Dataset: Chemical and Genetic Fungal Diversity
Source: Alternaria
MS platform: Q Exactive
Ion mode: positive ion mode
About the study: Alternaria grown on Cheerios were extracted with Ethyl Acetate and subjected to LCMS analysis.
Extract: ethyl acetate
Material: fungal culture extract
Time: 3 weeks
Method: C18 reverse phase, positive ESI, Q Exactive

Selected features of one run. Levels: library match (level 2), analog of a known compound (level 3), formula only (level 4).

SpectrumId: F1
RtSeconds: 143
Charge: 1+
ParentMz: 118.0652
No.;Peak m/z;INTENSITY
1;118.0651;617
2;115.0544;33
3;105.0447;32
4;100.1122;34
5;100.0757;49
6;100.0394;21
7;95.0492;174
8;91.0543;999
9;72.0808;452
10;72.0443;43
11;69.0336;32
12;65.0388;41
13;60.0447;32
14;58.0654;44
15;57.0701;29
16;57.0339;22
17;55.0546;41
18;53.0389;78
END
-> Composition C8H8N+; not identified further.
Peak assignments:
m/z 118.0651 C8H8N+ precursor
m/z 91.0543 C7H7+
m/z 65.0388 C5H5+
m/z 53.0389 C4H5+

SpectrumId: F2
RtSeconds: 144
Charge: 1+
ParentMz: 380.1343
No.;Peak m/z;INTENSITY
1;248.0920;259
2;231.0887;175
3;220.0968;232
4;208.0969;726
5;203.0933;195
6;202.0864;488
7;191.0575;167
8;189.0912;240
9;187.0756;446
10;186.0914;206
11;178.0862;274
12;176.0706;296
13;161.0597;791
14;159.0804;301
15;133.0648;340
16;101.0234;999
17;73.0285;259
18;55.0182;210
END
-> Composition C18H22NO8+; not identified further.
Peak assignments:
m/z 248.0920 C13H14NO4+
m/z 231.0887 C13H13NO3+•
m/z 220.0968 C12H14NO3+
m/z 208.0969 C11H14NO3+
m/z 203.0933 C12H13NO2+•
m/z 202.0864 C12H12NO2+
m/z 191.0575 C10H9NO3+•
m/z 189.0912 C12H13O2+
m/z 187.0756 C12H11O2+
m/z 186.0914 C12H12NO+
m/z 178.0862 C10H12NO2+
m/z 176.0706 C10H10NO2+
m/z 161.0597 C10H9O2+
m/z 159.0804 C11H11O+
m/z 133.0648 C9H9O+
m/z 101.0234 C4H5O3+
m/z 73.0285 C3H5O2+
m/z 55.0182 C3H3O+

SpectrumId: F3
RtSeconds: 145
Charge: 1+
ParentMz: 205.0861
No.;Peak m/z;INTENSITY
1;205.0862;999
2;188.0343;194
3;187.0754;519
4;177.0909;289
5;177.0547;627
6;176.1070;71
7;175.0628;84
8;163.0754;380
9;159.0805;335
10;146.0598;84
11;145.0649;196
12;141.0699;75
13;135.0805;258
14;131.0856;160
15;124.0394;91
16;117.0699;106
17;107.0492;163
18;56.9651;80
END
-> Composition C12H13O3+; not identified further.
Peak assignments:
m/z 205.0862 C12H13O3+ precursor
m/z 187.0754 C12H11O2+
m/z 177.0909 C11H13O2+
m/z 177.0547 C10H9O3+
m/z 163.0754 C10H11O2+
m/z 159.0805 C11H11O+
m/z 145.0649 C10H9O+
m/z 141.0699 C11H9+
m/z 135.0805 C9H11O+
m/z 131.0856 C10H11+
m/z 117.0699 C9H9+
m/z 107.0492 C7H7O+

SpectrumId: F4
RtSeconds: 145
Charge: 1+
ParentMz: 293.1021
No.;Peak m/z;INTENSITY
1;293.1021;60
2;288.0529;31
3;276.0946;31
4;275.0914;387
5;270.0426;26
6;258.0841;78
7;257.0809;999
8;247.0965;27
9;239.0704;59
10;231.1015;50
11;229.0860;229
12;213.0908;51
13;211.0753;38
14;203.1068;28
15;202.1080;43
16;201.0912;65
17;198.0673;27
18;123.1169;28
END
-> C15H16O6, [M+H]+: Altenuene or an isomer (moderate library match). COc1cc(O)c2c(c1)C1=CC(O)C(O)CC1(C)OC2=O. Class: Benzopyrans.
Peak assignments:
m/z 293.1021 C15H17O6+ precursor
m/z 275.0914 C15H15O5+
m/z 257.0809 C15H13O4+
m/z 247.0965 C14H15O4+
m/z 239.0704 C15H11O3+
m/z 231.1015 C14H15O3+
m/z 229.0860 C14H13O3+
m/z 213.0908 C14H13O2+
m/z 203.1068 C13H15O2+

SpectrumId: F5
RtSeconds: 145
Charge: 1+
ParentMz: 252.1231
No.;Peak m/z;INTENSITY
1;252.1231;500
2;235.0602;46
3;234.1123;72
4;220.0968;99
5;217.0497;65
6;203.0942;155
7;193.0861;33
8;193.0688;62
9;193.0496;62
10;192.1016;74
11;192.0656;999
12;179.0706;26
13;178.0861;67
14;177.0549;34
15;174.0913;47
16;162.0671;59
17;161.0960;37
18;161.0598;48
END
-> Composition C13H18NO4+; not identified further.
Peak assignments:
m/z 252.1231 C13H18NO4+ precursor
m/z 234.1123 C13H16NO3+
m/z 220.0968 C12H14NO3+
m/z 203.0942 C12H13NO2+•
m/z 193.0496 C10H9O4+
m/z 192.1016 C11H14NO2+
m/z 192.0656 C10H10NO3+
m/z 178.0861 C10H12NO2+
m/z 174.0913 C11H12NO+
m/z 161.0598 C10H9O2+

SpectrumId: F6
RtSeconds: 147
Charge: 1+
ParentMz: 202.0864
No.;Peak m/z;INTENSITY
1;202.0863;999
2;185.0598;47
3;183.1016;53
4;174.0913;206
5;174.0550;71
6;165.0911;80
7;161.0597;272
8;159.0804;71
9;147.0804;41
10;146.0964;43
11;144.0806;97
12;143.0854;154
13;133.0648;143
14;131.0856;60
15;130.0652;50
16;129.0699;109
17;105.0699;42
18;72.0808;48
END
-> Composition C12H12NO2+; not identified further.
Peak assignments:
m/z 202.0863 C12H12NO2+ precursor
m/z 185.0598 C12H9O2+
m/z 174.0913 C11H12NO+
m/z 174.0550 C10H8NO2+
m/z 161.0597 C10H9O2+
m/z 159.0804 C11H11O+
m/z 147.0804 C10H11O+
m/z 146.0964 C10H12N+
m/z 144.0806 C10H10N+
m/z 143.0854 C11H11+
m/z 133.0648 C9H9O+
m/z 131.0856 C10H11+
m/z 130.0652 C9H8N+
m/z 129.0699 C10H9+
m/z 105.0699 C8H9+

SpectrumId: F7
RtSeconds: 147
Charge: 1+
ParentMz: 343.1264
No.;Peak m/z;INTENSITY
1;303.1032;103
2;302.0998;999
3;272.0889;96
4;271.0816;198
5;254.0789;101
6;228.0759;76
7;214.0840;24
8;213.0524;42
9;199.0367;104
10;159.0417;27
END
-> Composition C16H20N2NaO5+; not identified further. This ion alone may not settle the call.
Peak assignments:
m/z 302.0998 C14H17NNaO5+
m/z 272.0889 C13H15NNaO4+
m/z 271.0816 C13H14NNaO4+•
m/z 254.0789 C13H13NNaO3+
m/z 213.0524 C11H10NaO3+
m/z 199.0367 C10H8NaO3+

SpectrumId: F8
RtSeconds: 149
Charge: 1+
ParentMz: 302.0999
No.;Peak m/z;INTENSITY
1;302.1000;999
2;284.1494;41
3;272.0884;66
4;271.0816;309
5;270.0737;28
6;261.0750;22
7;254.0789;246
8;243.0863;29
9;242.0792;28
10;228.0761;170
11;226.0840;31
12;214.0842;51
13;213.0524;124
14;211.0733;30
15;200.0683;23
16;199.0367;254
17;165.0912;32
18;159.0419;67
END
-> Likely formula C14H17NO5 ([M+Na]+, ion C14H17NNaO5+).
Peak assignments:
m/z 302.1000 C14H17NNaO5+ precursor
m/z 272.0884 C13H15NNaO4+
m/z 271.0816 C13H14NNaO4+•
m/z 270.0737 C13H13NNaO4+
m/z 261.0750 C14H13O5+
m/z 254.0789 C13H13NNaO3+
m/z 242.0792 C12H13NNaO3+
m/z 228.0761 C12H13NaO3+•
m/z 226.0840 C12H13NNaO2+
m/z 214.0842 C11H13NNaO2+
m/z 213.0524 C11H10NaO3+
m/z 211.0733 C12H12NaO2+
m/z 200.0683 C10H11NNaO2+
m/z 199.0367 C10H8NaO3+
m/z 165.0912 C10H13O2+
m/z 159.0419 C8H8NaO2+
Candidates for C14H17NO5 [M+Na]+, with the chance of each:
C=C1C(O)C2(C(=O)N1OC)C(=CCC)C=CC(=O)C2O: 0.24
CCC=C1C=CC(=O)C(O)C12C(=O)N(OC)C1(C)OC21: 0.08
C=C1C2OC3(O)CC4OC3C2(C(=O)N1OC)C4C=CC: 0.03
other: 0.65

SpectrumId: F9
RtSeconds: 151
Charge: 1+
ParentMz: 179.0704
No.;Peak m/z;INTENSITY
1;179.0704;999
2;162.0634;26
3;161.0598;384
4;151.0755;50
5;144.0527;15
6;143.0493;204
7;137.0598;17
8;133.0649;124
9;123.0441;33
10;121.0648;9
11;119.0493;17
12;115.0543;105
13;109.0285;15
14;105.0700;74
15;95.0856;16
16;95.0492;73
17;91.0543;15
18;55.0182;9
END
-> Composition C10H11O3+; not identified further.
Peak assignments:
m/z 179.0704 C10H11O3+ precursor
m/z 161.0598 C10H9O2+
m/z 151.0755 C9H11O2+
m/z 143.0493 C10H7O+
m/z 137.0598 C8H9O2+
m/z 133.0649 C9H9O+
m/z 123.0441 C7H7O2+
m/z 119.0493 C8H7O+
m/z 115.0543 C9H7+
m/z 105.0700 C8H9+
m/z 95.0856 C7H11+
m/z 95.0492 C6H7O+

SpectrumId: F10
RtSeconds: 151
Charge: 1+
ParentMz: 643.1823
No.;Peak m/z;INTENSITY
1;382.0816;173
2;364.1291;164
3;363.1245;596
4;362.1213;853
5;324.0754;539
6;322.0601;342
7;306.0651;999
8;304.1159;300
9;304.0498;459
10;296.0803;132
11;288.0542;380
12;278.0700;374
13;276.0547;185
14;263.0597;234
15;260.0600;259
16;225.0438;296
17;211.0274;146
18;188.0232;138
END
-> No annotation.

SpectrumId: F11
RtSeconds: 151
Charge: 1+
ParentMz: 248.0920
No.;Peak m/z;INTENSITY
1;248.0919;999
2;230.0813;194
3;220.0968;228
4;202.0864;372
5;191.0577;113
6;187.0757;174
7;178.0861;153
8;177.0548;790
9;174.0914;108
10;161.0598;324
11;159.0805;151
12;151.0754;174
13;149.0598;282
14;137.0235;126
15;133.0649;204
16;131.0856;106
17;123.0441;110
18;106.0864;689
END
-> Composition C13H14NO4+; not identified further.
Peak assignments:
m/z 248.0919 C13H14NO4+ precursor
m/z 230.0813 C13H12NO3+
m/z 220.0968 C12H14NO3+
m/z 202.0864 C12H12NO2+
m/z 191.0577 C10H9NO3+•
m/z 187.0757 C12H11O2+
m/z 178.0861 C10H12NO2+
m/z 177.0548 C10H9O3+
m/z 174.0914 C11H12NO+
m/z 161.0598 C10H9O2+
m/z 159.0805 C11H11O+
m/z 151.0754 C9H11O2+
m/z 149.0598 C9H9O2+
m/z 137.0235 C7H5O3+
m/z 133.0649 C9H9O+
m/z 131.0856 C10H11+
m/z 123.0441 C7H7O2+

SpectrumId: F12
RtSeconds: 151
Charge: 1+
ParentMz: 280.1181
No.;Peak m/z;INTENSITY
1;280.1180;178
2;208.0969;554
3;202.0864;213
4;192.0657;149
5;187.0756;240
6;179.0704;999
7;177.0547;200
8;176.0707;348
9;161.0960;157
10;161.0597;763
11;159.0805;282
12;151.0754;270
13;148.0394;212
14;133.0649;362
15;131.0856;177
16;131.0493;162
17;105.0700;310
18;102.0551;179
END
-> Composition C14H18NO5+; not identified further.
Peak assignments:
m/z 280.1180 C14H18NO5+ precursor
m/z 208.0969 C11H14NO3+
m/z 202.0864 C12H12NO2+
m/z 192.0657 C10H10NO3+
m/z 187.0756 C12H11O2+
m/z 179.0704 C10H11O3+
m/z 177.0547 C10H9O3+
m/z 176.0707 C10H10NO2+
m/z 161.0960 C11H13O+
m/z 161.0597 C10H9O2+
m/z 159.0805 C11H11O+
m/z 151.0754 C9H11O2+
m/z 148.0394 C8H6NO2+
m/z 133.0649 C9H9O+
m/z 131.0856 C10H11+
m/z 131.0493 C9H7O+
m/z 105.0700 C8H9+
m/z 102.0551 C4H8NO2+
